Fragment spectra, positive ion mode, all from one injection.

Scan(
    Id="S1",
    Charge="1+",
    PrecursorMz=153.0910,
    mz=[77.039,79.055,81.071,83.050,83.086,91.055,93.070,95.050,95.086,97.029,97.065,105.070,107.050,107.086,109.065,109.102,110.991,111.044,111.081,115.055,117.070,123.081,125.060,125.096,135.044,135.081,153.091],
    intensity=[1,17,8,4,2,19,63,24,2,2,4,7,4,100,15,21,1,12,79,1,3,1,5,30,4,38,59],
    annotation=["","C6H7+ (loss of C3H6O2)","C6H9+ (loss of C3H4O2)","C5H7O+ (loss of C4H6O)","","C7H7+ (loss of C2H6O2)","C7H9+ (loss of C2H4O2)","C6H7O+ (loss of C3H6O)","","","C6H9O+ (loss of C3H4O)","C8H9+ (loss of CH4O2)","","C8H11+ (loss of CH2O2)","C7H9O+ (loss of C2H4O)","C8H13+ (loss of CO2)","","C6H7O2+ (loss of C3H6)","C7H11O+ (loss of C2H2O)","","","","C7H9O2+ (loss of C2H4)","","","C9H11O+ (loss of H2O)","C9H13O2+ precursor"]
)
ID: The ion is C9H13O2+. (p = 1.00). Eluted at 3.5 min.

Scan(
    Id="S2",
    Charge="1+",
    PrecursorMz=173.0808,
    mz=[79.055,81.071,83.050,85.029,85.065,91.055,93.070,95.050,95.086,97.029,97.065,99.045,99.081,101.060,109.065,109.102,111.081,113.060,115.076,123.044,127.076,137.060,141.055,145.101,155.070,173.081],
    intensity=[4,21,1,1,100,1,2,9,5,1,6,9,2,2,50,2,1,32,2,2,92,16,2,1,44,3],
    annotation=["","C6H9+ (loss of C2H4O4)","","","C5H9O+ (loss of C3H4O3)","","","C6H7O+ (loss of C2H6O3)","C7H11+ (loss of CH2O4)","","C6H9O+ (loss of C2H4O3)","C5H7O2+ (loss of C3H6O2)","","","C7H9O+ (loss of CH2O2 + H2O)","","","C6H9O2+ (loss of C2H4O2)","","","C7H11O2+ (loss of CH2O2)","C8H9O2+ (loss of 2 H2O)","","","C8H11O3+ (loss of H2O)","C8H13O4+ precursor"]
)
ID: C8H13O4+; most likely C8H12O4 as [M+H]+. No structure assigned. (p = 0.93). Eluted at 3.3 min.

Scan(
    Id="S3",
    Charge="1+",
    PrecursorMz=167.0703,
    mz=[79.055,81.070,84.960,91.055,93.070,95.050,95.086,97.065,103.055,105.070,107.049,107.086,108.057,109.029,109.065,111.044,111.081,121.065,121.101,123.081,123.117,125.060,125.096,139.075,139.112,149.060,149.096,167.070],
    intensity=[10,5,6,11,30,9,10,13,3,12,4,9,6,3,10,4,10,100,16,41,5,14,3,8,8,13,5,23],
    annotation=["C6H7+ (loss of C3H4O3)","C6H9+ (loss of C3H2O3)","","C7H7+ (loss of C2H4O3)","C7H9+ (loss of C2H2O3)","C6H7O+ (loss of C3H4O2)","C7H11+ (loss of C2O3)","C6H9O+ (loss of C3H2O2)","","C8H9+ (loss of CH2O3)","","","","","C7H9O+ (loss of C2H2O2)","C6H7O2+ (loss of C3H4O)","C7H11O+ (loss of C2O2)","C8H9O+ (loss of CH2O2)","","","","C7H9O2+ (loss of C2H2O)","","","","C9H9O2+ (loss of H2O)","","C9H11O3+ precursor"]
)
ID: The ion is C9H11O3+. (p = 1.00). Eluted at 3.4 min.

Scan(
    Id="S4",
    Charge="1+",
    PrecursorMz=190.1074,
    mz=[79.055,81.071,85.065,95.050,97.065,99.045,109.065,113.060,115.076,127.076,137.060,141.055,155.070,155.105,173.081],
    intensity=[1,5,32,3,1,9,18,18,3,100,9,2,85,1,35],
    annotation=["","C6H9+ (loss of C2H7NO4)","C5H9O+ (loss of C3H7NO3)","","","C5H7O2+ (loss of C3H9NO2)","C7H9O+ (loss of CH7NO3)","C6H9O2+ (loss of C2H7NO2)","","C7H11O2+ (loss of CH5NO2)","C8H9O2+ (loss of 2 H2O + NH3)","","C8H11O3+ (loss of H2O + NH3)","","C8H13O4+ (loss of NH3)"]
)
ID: The ion is C8H16NO4+. (p = 1.00). Eluted at 3.4 min.

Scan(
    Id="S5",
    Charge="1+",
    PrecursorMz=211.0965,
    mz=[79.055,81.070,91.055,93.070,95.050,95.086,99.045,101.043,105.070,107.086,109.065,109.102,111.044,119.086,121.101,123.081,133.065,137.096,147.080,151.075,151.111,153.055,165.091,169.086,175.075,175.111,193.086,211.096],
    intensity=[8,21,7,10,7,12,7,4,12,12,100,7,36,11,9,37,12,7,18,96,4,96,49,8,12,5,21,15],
    annotation=["C6H7+ (loss of C5H8O4)","C6H9+ (loss of C5H6O4)","C7H7+ (loss of C4H8O4)","C7H9+ (loss of C4H6O4)","C6H7O+ (loss of C5H8O3)","C7H11+ (loss of C4H4O4)","C5H7O2+ (loss of C6H8O2)","","C8H9+ (loss of C3H6O4)","C8H11+ (loss of C3H4O4)","C7H9O+ (loss of C4H6O3)","C8H13+ (loss of C3H2O4)","C6H7O2+ (loss of C5H8O2)","C9H11+ (loss of C2H4O4)","","","C9H9O+ (loss of C2H6O3)","","C10H11O+ (loss of CH2O2 + H2O)","C9H11O2+ (loss of C2H4O2)","","C8H9O3+ (loss of C3H6O)","C10H13O2+ (loss of CH2O2)","C9H13O3+ (loss of C2H2O)","C11H11O2+ (loss of 2 H2O)","","C11H13O3+ (loss of H2O)","C11H15O4+ precursor"]
)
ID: The ion is C11H15O4+. (p = 1.00). Eluted at 3.4 min.

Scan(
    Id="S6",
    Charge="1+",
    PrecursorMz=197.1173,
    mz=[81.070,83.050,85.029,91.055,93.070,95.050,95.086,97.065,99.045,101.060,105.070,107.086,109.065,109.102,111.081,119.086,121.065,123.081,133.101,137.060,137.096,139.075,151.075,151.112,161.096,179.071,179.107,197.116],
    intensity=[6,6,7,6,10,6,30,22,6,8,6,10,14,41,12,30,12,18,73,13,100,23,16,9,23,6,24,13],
    annotation=["C6H9+ (loss of C5H8O3)","C5H7O+ (loss of C6H10O2)","C4H5O2+ (loss of C7H12O)","C7H7+ (loss of C4H10O3)","C7H9+ (loss of C4H8O3)","C6H7O+ (loss of C5H10O2)","C7H11+ (loss of C4H6O3)","C6H9O+ (loss of C5H8O2)","C5H7O2+ (loss of C6H10O)","C5H9O2+ (loss of C6H8O)","C8H9+ (loss of C3H8O3)","C8H11+ (loss of C3H6O3)","C7H9O+ (loss of C4H8O2)","C8H13+ (loss of C3H4O3)","C7H11O+ (loss of C4H6O2)","C9H11+ (loss of C2H6O3)","C8H9O+ (loss of C3H8O2)","","","C8H9O2+ (loss of C3H8O)","","","C9H11O2+ (loss of C2H6O)","C10H15O+ (loss of CH2O2)","C11H13O+ (loss of 2 H2O)","","C11H15O2+ (loss of H2O)","C11H17O3+ precursor"]
)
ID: The ion is C11H17O3+. (p = 1.00). Eluted at 3.5 min.

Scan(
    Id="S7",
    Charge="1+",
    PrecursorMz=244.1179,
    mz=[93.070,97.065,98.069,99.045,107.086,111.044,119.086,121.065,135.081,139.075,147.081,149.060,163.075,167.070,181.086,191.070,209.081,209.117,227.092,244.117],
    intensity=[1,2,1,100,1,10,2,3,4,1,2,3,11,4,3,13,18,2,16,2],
    annotation=["","","","C5H7O2+ (loss of C6H11NO3)","","C6H7O2+ (loss of C5H11NO3)","","","","","","","C10H11O2+ (loss of CH7NO3)","C9H11O3+ (loss of C2H7NO2)","","C11H11O3+ (loss of 2 H2O + NH3)","C11H13O4+ (loss of H2O + NH3)","","C11H15O5+ (loss of NH3)","C11H18NO5+ precursor"]
)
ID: The ion is C11H18NO5+. (p = 1.00). Eluted at 3.6 min.

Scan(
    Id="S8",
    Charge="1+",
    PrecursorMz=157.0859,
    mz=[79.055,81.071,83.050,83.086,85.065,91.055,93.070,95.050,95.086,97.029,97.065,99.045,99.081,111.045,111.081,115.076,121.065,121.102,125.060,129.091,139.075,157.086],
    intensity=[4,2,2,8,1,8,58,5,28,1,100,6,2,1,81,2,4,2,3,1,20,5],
    annotation=["","","","C6H11+ (loss of C2H2O3)","","C7H7+ (loss of CH6O3)","C7H9+ (loss of CH2O2 + H2O)","C6H7O+ (loss of C2H6O2)","C7H11+ (loss of CH2O3)","","C6H9O+ (loss of C2H4O2)","C5H7O2+ (loss of C3H6O)","","","C7H11O+ (loss of CH2O2)","","C8H9O+ (loss of 2 H2O)","","","","","C8H13O3+ precursor"]
)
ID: The ion is C8H13O3+. Likely class: Lactones. (p = 1.00). Eluted at 3.4 min.

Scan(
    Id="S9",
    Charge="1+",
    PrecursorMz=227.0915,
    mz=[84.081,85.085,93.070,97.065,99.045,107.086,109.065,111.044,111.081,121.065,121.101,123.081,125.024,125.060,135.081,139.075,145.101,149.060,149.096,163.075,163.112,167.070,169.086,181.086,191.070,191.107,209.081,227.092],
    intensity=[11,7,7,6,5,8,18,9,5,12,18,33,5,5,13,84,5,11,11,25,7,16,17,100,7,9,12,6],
    annotation=["","","C7H9+ (loss of C4H6O5)","C6H9O+ (loss of C5H6O4)","C5H7O2+ (loss of C6H8O3)","C8H11+ (loss of C3H4O5)","C7H9O+ (loss of C4H6O4)","C6H7O2+ (loss of C5H8O3)","C7H11O+ (loss of C4H4O4)","C8H9O+ (loss of C3H6O4)","","","C6H5O3+ (loss of C5H10O2)","C7H9O2+ (loss of C4H6O3)","C9H11O+ (loss of C2H4O4)","","","C9H9O2+ (loss of C2H6O3)","C10H13O+ (loss of CH2O4)","C10H11O2+ (loss of CH2O2 + H2O)","","C9H11O3+ (loss of C2H4O2)","C9H13O3+ (loss of C2H2O2)","C10H13O3+ (loss of CH2O2)","C11H11O3+ (loss of 2 H2O)","","C11H13O4+ (loss of H2O)","C11H15O5+ precursor"]
)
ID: Ion C11H15O5+; neutral C11H14O5, RDBE 5; structure open. Eluted at 3.5 min.

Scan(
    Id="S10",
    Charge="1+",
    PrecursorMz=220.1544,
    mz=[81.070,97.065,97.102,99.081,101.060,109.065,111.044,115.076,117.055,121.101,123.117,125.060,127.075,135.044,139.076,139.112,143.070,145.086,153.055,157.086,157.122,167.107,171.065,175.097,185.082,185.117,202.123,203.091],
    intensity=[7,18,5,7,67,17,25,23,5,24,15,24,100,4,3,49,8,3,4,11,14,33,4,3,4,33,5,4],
    annotation=["C6H9+ (loss of C4H13NO4)","C6H9O+ (loss of C4H13NO3)","C7H13+ (loss of C3H9NO4)","C6H11O+ (loss of C4H11NO3)","C5H9O2+ (loss of C5H13NO2)","C7H9O+ (loss of C3H13NO3)","C6H7O2+ (loss of C4H15NO2)","C6H11O2+ (loss of C4H11NO2)","C5H9O3+ (loss of C5H13NO)","","","C7H9O2+ (loss of C3H13NO2)","C7H11O2+ (loss of C3H11NO2)","","","C9H15O+ (loss of CH7NO3)","C7H11O3+ (loss of C3H11NO)","","","C8H13O3+ (loss of C2H9NO)","C9H17O2+ (loss of CH5NO2)","C10H15O2+ (loss of 2 H2O + NH3)","","","","C10H17O3+ (loss of H2O + NH3)","",""]
)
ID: C10H22NO4+; most likely C10H18O4 as [M+NH4]+. No structure assigned. (p = 0.96). Eluted at 3.5 min.

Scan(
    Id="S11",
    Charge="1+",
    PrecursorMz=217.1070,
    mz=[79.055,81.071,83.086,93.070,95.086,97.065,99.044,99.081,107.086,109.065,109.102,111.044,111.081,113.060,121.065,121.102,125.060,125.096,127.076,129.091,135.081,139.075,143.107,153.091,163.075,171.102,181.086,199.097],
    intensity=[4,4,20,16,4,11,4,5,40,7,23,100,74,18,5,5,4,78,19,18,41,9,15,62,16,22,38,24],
    annotation=["","","C6H11+ (loss of C4H6O5)","C7H9+ (loss of C3H8O5)","","C6H9O+ (loss of C4H8O4)","C5H7O2+ (loss of C5H10O3)","C6H11O+ (loss of C4H6O4)","C8H11+ (loss of C2H6O5)","C7H9O+ (loss of C3H8O4)","C8H13+ (loss of C2H4O5)","C6H7O2+ (loss of C4H10O3)","C7H11O+ (loss of C3H6O4)","C6H9O2+ (loss of C4H8O3)","C8H9O+ (loss of C2H8O4)","","","","C7H11O2+ (loss of C3H6O3)","C7H13O2+ (loss of C3H4O3)","C9H11O+ (loss of CH6O4)","","C8H15O2+ (loss of C2H2O3)","C9H13O2+ (loss of CH2O2 + H2O)","C10H11O2+ (loss of 3 H2O)","C9H15O3+ (loss of CH2O2)","C10H13O3+ (loss of 2 H2O)","C10H15O4+ (loss of H2O)"]
)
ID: The ion is C10H17O5+. (p = 1.00). Eluted at 3.6 min.

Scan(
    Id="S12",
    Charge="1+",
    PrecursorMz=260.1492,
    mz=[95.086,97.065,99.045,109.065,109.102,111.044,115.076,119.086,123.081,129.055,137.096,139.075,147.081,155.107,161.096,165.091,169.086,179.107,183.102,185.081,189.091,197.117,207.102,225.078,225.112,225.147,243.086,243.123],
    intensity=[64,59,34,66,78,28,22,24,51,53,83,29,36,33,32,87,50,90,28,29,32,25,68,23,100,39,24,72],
    annotation=["C7H11+ (loss of C5H11NO5)","C6H9O+ (loss of C6H13NO4)","C5H7O2+ (loss of C7H15NO3)","C7H9O+ (loss of C5H13NO4)","C8H13+ (loss of C4H9NO5)","C6H7O2+ (loss of C6H15NO3)","C6H11O2+ (loss of C6H11NO3)","C9H11+ (loss of C3H11NO5)","","C6H9O3+ (loss of C6H13NO2)","","","C10H11O+ (loss of C2H11NO4)","C9H15O2+ (loss of C3H7NO3)","C11H13O+ (loss of CH9NO4)","C10H13O2+ (loss of C2H9NO3)","C9H13O3+ (loss of C3H9NO2)","C11H15O2+ (loss of CH7NO3)","C10H15O3+ (loss of C2H7NO2)","C9H13O4+ (loss of C3H9NO)","C12H13O2+ (loss of H9NO3)","C11H17O3+ (loss of CH5NO2)","C12H15O3+ (loss of 2 H2O + NH3)","","C12H17O4+ (loss of H2O + NH3)","","","C12H19O5+ (loss of NH3)"]
)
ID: The ion is C12H22NO5+. (p = 1.00). Eluted at 3.4 min.

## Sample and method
Source given for the study: environmental samples
Acquired on: Q Exactive
This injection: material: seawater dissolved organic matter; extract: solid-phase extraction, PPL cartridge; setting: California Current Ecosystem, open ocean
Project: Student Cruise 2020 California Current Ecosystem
